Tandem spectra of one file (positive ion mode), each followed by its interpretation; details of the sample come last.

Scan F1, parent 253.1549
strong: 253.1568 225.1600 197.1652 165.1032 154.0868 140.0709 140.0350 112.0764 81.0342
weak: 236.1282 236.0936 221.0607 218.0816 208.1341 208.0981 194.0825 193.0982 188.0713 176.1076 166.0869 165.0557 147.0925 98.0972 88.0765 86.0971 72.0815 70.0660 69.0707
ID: Ion formula probably C13H21N2O3+. Retention time: 9.9 min.
Fragment ions: 253.1568 precursor | 225.1600 C12H21N2O2+ (CO lost) | 208.1341 C12H18NO2+ (CH3NO lost) | 208.0981 C11H14NO3+ (C2H7N lost) | 197.1652 C11H21N2O+ (C2O2 lost) | 194.0825 C10H12NO3+ (C3H9N lost) | 193.0982 C10H13N2O2+ (C3H8O lost) | 176.1076 C11H14NO+ (C2H7NO2 lost) | 166.0869 C9H12NO2+ (C4H9NO lost) | 165.1032 C9H13N2O+ (C4H8O2 lost) | 165.0557 C9H9O3+ (C4H12N2 lost) | 154.0868 C8H12NO2+ (C5H9NO lost) | 147.0925 C9H11N2+ | 140.0709 C7H10NO2+ | 140.0350 C6H6NO3+ | 112.0764 C6H10NO+ | 98.0972 C6H12N+ | 88.0765 C4H10NO+ | 86.0971 C5H12N+ | 81.0342 C5H5O+ | 72.0815 C4H10N+ | 70.0660 C4H8N+ | 69.0707 C5H9+

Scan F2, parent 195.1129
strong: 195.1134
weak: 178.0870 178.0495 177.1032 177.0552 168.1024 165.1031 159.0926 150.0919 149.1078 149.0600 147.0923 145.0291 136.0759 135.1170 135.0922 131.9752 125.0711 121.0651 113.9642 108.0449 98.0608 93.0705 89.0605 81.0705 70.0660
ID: Composition C10H15N2O2+; not identified further. Retention time: 9.8 min.
Fragment ions: 195.1134 precursor | 178.0870 C10H12NO2+ (NH3 lost) | 177.1032 C10H13N2O+ (H2O lost) | 168.1024 C9H14NO2+ (HCN lost) | 165.1031 C9H13N2O+ (CH2O lost) | 159.0926 C10H11N2+ (2 H2O lost) | 150.0919 C9H12NO+ (CH3NO lost) | 149.1078 C9H13N2+ (CH2O2 lost) | 149.0600 C9H9O2+ (CH6N2 lost) | 147.0923 C9H11N2+ (CH4O2 lost) | 136.0759 C8H10NO+ (C2H5NO lost) | 135.0922 C8H11N2+ (C2H4O2 lost) | 125.0711 C6H9N2O+ (C4H6O lost) | 121.0651 C8H9O+ (C2H6N2O lost) | 108.0449 C6H6NO+ (C4H9NO lost) | 98.0608 C5H8NO+ (C5H7NO lost) | 93.0705 C7H9+ | 81.0705 C6H9+ | 70.0660 C4H8N+

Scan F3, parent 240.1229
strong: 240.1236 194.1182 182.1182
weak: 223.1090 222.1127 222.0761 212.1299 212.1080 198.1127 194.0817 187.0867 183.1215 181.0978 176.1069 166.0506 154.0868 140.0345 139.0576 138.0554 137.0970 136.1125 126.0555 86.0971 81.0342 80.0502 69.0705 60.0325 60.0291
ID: C12H18NO4+; most likely C12H17NO4 as [M+H]+. No structure assigned. Likely class: Carboxylic acids and derivatives. Retention time: 9.6 min.
Fragment ions: 240.1236 precursor | 222.1127 C12H16NO3+ (H2O lost) | 198.1127 C10H16NO3+ (C2H2O lost) | 194.1182 C11H16NO2+ (CH2O2 lost) | 194.0817 C10H12NO3+ (C2H6O lost) | 182.1182 C10H16NO2+ (C2H2O2 lost) | 154.0868 C8H12NO2+ (C4H6O2 lost) | 140.0345 C6H6NO3+ | 138.0554 C7H8NO2+ | 137.0970 C9H13O+ | 136.1125 C9H14N+ | 126.0555 C6H8NO2+ | 81.0342 C5H5O+ | 80.0502 C5H6N+ | 69.0705 C5H9+

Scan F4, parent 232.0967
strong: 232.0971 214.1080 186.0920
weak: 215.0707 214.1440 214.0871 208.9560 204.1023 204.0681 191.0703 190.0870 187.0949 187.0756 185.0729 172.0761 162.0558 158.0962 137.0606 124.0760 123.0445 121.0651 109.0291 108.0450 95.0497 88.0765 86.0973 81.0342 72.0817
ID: Composition C13H14NO3+; not identified further. Retention time: 9.6 min.
Fragment ions: 232.0971 precursor | 214.0871 C13H12NO2+ (H2O lost) | 204.1023 C12H14NO2+ (CO lost) | 191.0703 C11H11O3+ (C2H3N lost) | 190.0870 C11H12NO2+ (C2H2O lost) | 186.0920 C12H12NO+ (CH2O2 lost) | 172.0761 C11H10NO+ (C2H4O2 lost) | 162.0558 C9H8NO2+ (C4H6O lost) | 137.0606 C8H9O2+ (C5H5NO lost) | 123.0445 C7H7O2+ | 121.0651 C8H9O+ | 109.0291 C6H5O2+ | 108.0450 C6H6NO+ | 95.0497 C6H7O+ | 81.0342 C5H5O+

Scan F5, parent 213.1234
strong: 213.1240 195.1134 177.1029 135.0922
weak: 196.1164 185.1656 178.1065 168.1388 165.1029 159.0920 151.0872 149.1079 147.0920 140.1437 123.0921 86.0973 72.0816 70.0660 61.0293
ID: Composition C10H17N2O3+; not identified further. Likely class: Diazines. Retention time: 9.6 min.
Fragment ions: 213.1240 precursor | 195.1134 C10H15N2O2+ (H2O lost) | 177.1029 C10H13N2O+ (2 H2O lost) | 165.1029 C9H13N2O+ (CH4O2 lost) | 151.0872 C8H11N2O+ (C2H6O2 lost) | 149.1079 C9H13N2+ (CH2O2 + H2O lost) | 135.0922 C8H11N2+ (C2H6O3 lost) | 86.0973 C5H12N+ | 72.0816 C4H10N+ | 70.0660 C4H8N+

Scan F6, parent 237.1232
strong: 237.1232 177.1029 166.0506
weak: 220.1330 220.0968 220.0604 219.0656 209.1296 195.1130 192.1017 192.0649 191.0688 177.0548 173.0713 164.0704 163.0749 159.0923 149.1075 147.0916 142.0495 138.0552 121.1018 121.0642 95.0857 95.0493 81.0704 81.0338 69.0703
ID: Composition C12H17N2O3+; not identified further. Retention time: 9.7 min.
Fragment ions: 237.1232 precursor | 209.1296 C11H17N2O2+ (CO lost) | 195.1130 C10H15N2O2+ (C2H2O lost) | 177.1029 C10H13N2O+ (C2H4O2 lost) | 177.0548 C10H9O3+ (C2H8N2 lost) | 173.0713 C10H9N2O+ (C2H8O2 lost) | 166.0506 C8H8NO3+ (C4H9N lost) | 164.0704 C9H10NO2+ (C3H7NO lost) | 159.0923 C10H11N2+ (C2H6O3 lost) | 149.1075 C9H13N2+ (C3H4O3 lost) | 147.0916 C9H11N2+ (C3H6O3 lost) | 142.0495 C6H8NO3+ (C6H9N lost) | 138.0552 C7H8NO2+ (C5H9NO lost) | 121.1018 C9H13+ | 95.0857 C7H11+ | 95.0493 C6H7O+ | 81.0704 C6H9+ | 81.0338 C5H5O+ | 69.0703 C5H9+

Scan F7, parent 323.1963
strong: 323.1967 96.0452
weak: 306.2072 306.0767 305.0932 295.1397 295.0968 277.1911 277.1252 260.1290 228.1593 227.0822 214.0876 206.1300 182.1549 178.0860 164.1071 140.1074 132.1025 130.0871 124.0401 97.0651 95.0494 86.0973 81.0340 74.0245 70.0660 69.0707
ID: Composition C17H27N2O4+; not identified further. Likely class: Carboxylic acids and derivatives. Retention time: 9.5 min.
Fragment ions: 323.1967 precursor | 182.1549 C11H20NO+ | 164.1071 C10H14NO+ | 140.1074 C8H14NO+ | 132.1025 C6H14NO2+ | 130.0871 C6H12NO2+ | 124.0401 C6H6NO2+ | 97.0651 C6H9O+ | 96.0452 C5H6NO+ | 86.0973 C5H12N+ | 81.0340 C5H5O+ | 69.0707 C5H9+

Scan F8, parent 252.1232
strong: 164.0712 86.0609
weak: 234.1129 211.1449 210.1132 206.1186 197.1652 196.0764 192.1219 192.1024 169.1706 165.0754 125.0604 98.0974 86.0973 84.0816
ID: C13H18NO4+; most likely C13H17NO4 as [M+H]+. No structure assigned. Retention time: 9.6 min.
Fragment ions: 234.1129 C13H16NO3+ (H2O lost) | 210.1132 C11H16NO3+ (C2H2O lost) | 164.0712 C9H10NO2+ (C4H8O2 lost) | 125.0604 C7H9O2+ | 86.0973 C5H12N+ | 86.0609 C4H8NO+

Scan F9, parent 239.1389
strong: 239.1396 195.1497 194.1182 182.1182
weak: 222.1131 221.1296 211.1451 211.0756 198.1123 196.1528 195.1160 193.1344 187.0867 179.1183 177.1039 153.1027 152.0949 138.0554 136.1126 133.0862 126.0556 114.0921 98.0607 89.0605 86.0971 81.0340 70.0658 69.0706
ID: Composition C12H19N2O3+; not identified further. Retention time: 9.6 min.
Fragment ions: 239.1396 precursor | 222.1131 C12H16NO3+ (NH3 lost) | 221.1296 C12H17N2O2+ (H2O lost) | 195.1497 C11H19N2O+ (CO2 lost) | 194.1182 C11H16NO2+ (CH3NO lost) | 193.1344 C11H17N2O+ (CH2O2 lost) | 187.0867 C11H11N2O+ (CH8O2 lost) | 182.1182 C10H16NO2+ (C2H3NO lost) | 177.1039 C10H13N2O+ (C2H6O2 lost) | 153.1027 C8H13N2O+ (C4H6O2 lost) | 136.1126 C9H14N+ | 126.0556 C6H8NO2+ | 114.0921 C6H12NO+ | 98.0607 C5H8NO+ | 69.0706 C5H9+

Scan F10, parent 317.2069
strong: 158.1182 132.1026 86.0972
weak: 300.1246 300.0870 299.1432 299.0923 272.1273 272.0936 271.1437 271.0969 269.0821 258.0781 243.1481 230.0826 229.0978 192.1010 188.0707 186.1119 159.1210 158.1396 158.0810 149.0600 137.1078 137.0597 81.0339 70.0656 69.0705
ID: C15H29N2O5+; most likely C15H28N2O5 as [M+H]+. No structure assigned. Likely class: Carboxylic acids and derivatives. Retention time: 9.5 min.
Fragment ions: 158.1182 C8H16NO2+ | 132.1026 C6H14NO2+ | 86.0972 C5H12N+ | 81.0339 C5H5O+

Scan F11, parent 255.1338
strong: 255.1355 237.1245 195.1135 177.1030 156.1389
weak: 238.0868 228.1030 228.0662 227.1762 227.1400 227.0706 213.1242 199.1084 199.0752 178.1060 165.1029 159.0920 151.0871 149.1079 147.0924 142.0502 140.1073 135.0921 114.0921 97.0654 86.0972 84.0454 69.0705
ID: Composition C12H19N2O4+; not identified further. Retention time: 9.5 min.
Fragment ions: 255.1355 precursor | 237.1245 C12H17N2O3+ (H2O lost) | 227.1400 C11H19N2O3+ (CO lost) | 213.1242 C10H17N2O3+ (C2H2O lost) | 199.1084 C9H15N2O3+ (C3H4O lost) | 195.1135 C10H15N2O2+ (C2H4O2 lost) | 177.1030 C10H13N2O+ (C2H6O3 lost) | 165.1029 C9H13N2O+ (C3H6O3 lost) | 159.0920 C10H11N2+ (C2H8O4 lost) | 156.1389 C9H18NO+ (C3HNO3 lost) | 149.1079 C9H13N2+ | 147.0924 C9H11N2+ | 142.0502 C6H8NO3+ | 135.0921 C8H11N2+ | 114.0921 C6H12NO+ | 86.0972 C5H12N+ | 84.0454 C4H6NO+

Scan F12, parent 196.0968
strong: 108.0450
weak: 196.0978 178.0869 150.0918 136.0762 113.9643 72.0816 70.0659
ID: C10H14NO3+; most likely C10H13NO3 as [M+H]+. No structure assigned. Retention time: 9.9 min.
Fragment ions: 196.0978 precursor | 178.0869 C10H12NO2+ (H2O lost) | 150.0918 C9H12NO+ (CH2O2 lost) | 108.0450 C6H6NO+ (C4H8O2 lost)

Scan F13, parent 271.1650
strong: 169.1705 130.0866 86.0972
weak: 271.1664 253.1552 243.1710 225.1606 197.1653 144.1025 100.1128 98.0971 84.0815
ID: Composition C13H23N2O4+; not identified further. Likely class: Carboxylic acids and derivatives. Retention time: 9.6 min.
Fragment ions: 271.1664 precursor | 253.1552 C13H21N2O3+ (H2O lost) | 225.1606 C12H21N2O2+ (CH2O2 lost) | 197.1653 C11H21N2O+ (C2H2O3 lost) | 169.1705 C10H21N2+ | 130.0866 C6H12NO2+ | 98.0971 C6H12N+ | 86.0972 C5H12N+ | 84.0815 C5H10N+

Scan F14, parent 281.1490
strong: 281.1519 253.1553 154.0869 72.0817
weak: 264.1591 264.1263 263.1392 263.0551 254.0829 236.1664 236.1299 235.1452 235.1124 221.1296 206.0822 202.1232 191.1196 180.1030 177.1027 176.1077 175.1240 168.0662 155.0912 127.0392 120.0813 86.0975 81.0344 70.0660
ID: Composition C14H21N2O4+; not identified further. Possibly formed in the source. Retention time: 9.5 min.
Fragment ions: 281.1519 precursor | 263.1392 C14H19N2O3+ (H2O lost) | 253.1553 C13H21N2O3+ (CO lost) | 236.1299 C13H18NO3+ (CH3NO lost) | 235.1452 C13H19N2O2+ (CH2O2 lost) | 221.1296 C12H17N2O2+ (C2H4O2 lost) | 206.0822 C11H12NO3+ (C3H9NO lost) | 202.1232 C13H16NO+ (CH5NO3 lost) | 191.1196 C11H15N2O+ (C3H6O3 lost) | 180.1030 C10H14NO2+ | 177.1027 C10H13N2O+ | 176.1077 C11H14NO+ | 175.1240 C11H15N2+ | 168.0662 C8H10NO3+ | 154.0869 C8H12NO2+ | 127.0392 C6H7O3+ | 120.0813 C8H10N+ | 86.0975 C5H12N+ | 81.0344 C5H5O+ | 72.0817 C4H10N+ | 70.0660 C4H8N+

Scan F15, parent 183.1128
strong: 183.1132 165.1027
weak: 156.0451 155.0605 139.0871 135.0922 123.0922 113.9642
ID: Composition C9H15N2O2+; not identified further. Retention time: 9.6 min.
Fragment ions: 183.1132 precursor | 165.1027 C9H13N2O+ (H2O lost) | 139.0871 C7H11N2O+ (C2H4O lost) | 135.0922 C8H11N2+ (CH4O2 lost) | 123.0922 C7H11N2+ (C2H4O2 lost)

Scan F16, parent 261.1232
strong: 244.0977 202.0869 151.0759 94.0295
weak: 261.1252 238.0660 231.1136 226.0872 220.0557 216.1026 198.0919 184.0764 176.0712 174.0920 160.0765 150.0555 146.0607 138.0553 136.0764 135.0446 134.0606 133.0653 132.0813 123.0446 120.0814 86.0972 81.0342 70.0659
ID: Composition C14H17N2O3+; not identified further. Retention time: 9.9 min.
Fragment ions: 261.1252 precursor | 244.0977 C14H14NO3+ (NH3 lost) | 231.1136 C13H15N2O2+ (CH2O lost) | 226.0872 C14H12NO2+ (H2O + NH3 lost) | 216.1026 C13H14NO2+ (CH3NO lost) | 202.0869 C12H12NO2+ (C2H5NO lost) | 198.0919 C13H12NO+ (CH5NO2 lost) | 184.0764 C12H10NO+ (C2H7NO2 lost) | 176.0712 C10H10NO2+ (C4H7NO lost) | 174.0920 C11H12NO+ (C3H5NO2 lost) | 151.0759 C9H11O2+ | 150.0555 C8H8NO2+ | 138.0553 C7H8NO2+ | 135.0446 C8H7O2+ | 133.0653 C9H9O+ | 132.0813 C9H10N+ | 123.0446 C7H7O2+ | 120.0814 C8H10N+ | 94.0295 C5H4NO+ | 86.0972 C5H12N+ | 81.0342 C5H5O+ | 70.0659 C4H8N+

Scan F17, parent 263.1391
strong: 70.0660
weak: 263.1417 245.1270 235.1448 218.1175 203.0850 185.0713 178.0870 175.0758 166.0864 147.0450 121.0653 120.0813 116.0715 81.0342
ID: Composition C14H19N2O3+; not identified further. Likely class: Carboxylic acids and derivatives. Retention time: 9.8 min.
Fragment ions: 263.1417 precursor | 178.0870 C10H12NO2+ (C4H7NO lost) | 70.0660 C4H8N+

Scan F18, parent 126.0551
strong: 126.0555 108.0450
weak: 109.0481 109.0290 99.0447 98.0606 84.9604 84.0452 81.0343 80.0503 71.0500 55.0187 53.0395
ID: Composition C6H8NO2+; not identified further. Retention time: 9.7 min.
Fragment ions: 126.0555 precursor | 109.0290 C6H5O2+ (NH3 lost) | 108.0450 C6H6NO+ (H2O lost) | 81.0343 C5H5O+ (CH3NO lost) | 80.0503 C5H6N+ (CH2O2 lost) | 71.0500 C4H7O+ (C2HNO lost) | 55.0187 C3H3O+ (C3H5NO lost)

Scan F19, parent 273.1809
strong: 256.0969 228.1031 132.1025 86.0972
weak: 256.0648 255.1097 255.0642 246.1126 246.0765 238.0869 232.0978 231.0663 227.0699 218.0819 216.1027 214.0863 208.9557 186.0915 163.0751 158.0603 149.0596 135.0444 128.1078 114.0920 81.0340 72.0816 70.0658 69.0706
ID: C13H25N2O4+; most likely C13H24N2O4 as [M+H]+. No structure assigned. Likely class: Carboxylic acids and derivatives. Retention time: 9.8 min.
Fragment ions: 149.0596 C9H9O2+ | 135.0444 C8H7O2+ | 132.1025 C6H14NO2+ | 128.1078 C7H14NO+ | 114.0920 C6H12NO+ | 86.0972 C5H12N+ | 81.0340 C5H5O+ | 72.0816 C4H10N+ | 70.0658 C4H8N+ | 69.0706 C5H9+

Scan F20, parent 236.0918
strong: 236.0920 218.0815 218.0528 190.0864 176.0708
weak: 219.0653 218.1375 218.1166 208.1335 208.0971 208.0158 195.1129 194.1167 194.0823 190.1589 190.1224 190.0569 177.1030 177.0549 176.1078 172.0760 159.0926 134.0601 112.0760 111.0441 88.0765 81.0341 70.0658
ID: Composition C12H14NO4+; not identified further. Retention time: 9.6 min.
Fragment ions: 236.0920 precursor | 219.0653 C12H11O4+ (NH3 lost) | 218.0815 C12H12NO3+ (H2O lost) | 208.0971 C11H14NO3+ (CO lost) | 194.0823 C10H12NO3+ (C2H2O lost) | 190.0864 C11H12NO2+ (CH2O2 lost) | 177.0549 C10H9O3+ (C2H5NO lost) | 176.0708 C10H10NO2+ (C2H4O2 lost) | 172.0760 C11H10NO+ (CH2O2 + H2O lost) | 134.0601 C8H8NO+ | 112.0760 C6H10NO+ | 111.0441 C6H7O2+ | 88.0765 C4H10NO+ | 81.0341 C5H5O+ | 70.0658 C4H8N+

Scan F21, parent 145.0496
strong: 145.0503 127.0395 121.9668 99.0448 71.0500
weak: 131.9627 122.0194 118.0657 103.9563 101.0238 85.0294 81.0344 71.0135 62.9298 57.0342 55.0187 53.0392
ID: Composition C6H9O4+; not identified further. Retention time: 9.6 min.
Fragment ions: 145.0503 precursor | 127.0395 C6H7O3+ (H2O lost) | 99.0448 C5H7O2+ (CH2O2 lost) | 85.0294 C4H5O2+ (C2H4O2 lost) | 81.0344 C5H5O+ (CH2O2 + H2O lost) | 71.0500 C4H7O+ (C2H2O3 lost)

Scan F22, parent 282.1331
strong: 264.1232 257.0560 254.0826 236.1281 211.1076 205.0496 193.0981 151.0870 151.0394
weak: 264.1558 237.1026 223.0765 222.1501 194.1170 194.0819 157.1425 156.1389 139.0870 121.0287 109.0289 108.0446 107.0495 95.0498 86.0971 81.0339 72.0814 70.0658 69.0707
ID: C14H20NO5+; most likely C14H19NO5 as [M+H]+. No structure assigned. Likely class: Carboxylic acids and derivatives. Retention time: 9.7 min.
Fragment ions: 264.1232 C14H18NO4+ (H2O lost) | 205.0496 C11H9O4+ (C3H11NO lost) | 194.0819 C10H12NO3+ (C4H8O2 lost) | 151.0394 C8H7O3+ | 121.0287 C7H5O2+ | 109.0289 C6H5O2+ | 108.0446 C6H6NO+ | 107.0495 C7H7O+ | 95.0498 C6H7O+ | 86.0971 C5H12N+ | 81.0339 C5H5O+ | 72.0814 C4H10N+ | 70.0658 C4H8N+ | 69.0707 C5H9+

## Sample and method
Source given for the study: cereal vinegar sediment (food)
MS platform: Q Exactive HF-X
Extract: 80% methanol
Method: positive mode, HSS T3, Q Exactive HF-X
Material: cereal vinegar sediment
Dataset: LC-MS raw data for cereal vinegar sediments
